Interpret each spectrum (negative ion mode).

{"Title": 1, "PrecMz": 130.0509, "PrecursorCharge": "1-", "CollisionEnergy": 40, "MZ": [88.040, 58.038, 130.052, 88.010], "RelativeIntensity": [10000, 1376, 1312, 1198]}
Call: Composition C5H8NO3-; not identified further. RT 2.9 min.

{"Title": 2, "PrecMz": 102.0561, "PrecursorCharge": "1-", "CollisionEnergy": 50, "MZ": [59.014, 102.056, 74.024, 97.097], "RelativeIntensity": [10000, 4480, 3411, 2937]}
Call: Ion C4H8NO2-, likely [M-H]- of C4H9NO2; structure open. RT 2.9 min.

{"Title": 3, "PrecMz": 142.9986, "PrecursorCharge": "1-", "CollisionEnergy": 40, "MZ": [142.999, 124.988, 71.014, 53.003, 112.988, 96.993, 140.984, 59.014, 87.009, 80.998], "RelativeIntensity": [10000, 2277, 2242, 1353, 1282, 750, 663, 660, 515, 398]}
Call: Composition C5H3O5-; not identified further. RT 2.9 min.

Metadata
Mass spectrometer: Thermo Orbitrap Exploris 120
Run type: pooled QC
Sample metadata: material: Colon; chromatography: HILIC; Premier ZHILIC column (2.1 × 100 mm, 1.7 μm)
Study: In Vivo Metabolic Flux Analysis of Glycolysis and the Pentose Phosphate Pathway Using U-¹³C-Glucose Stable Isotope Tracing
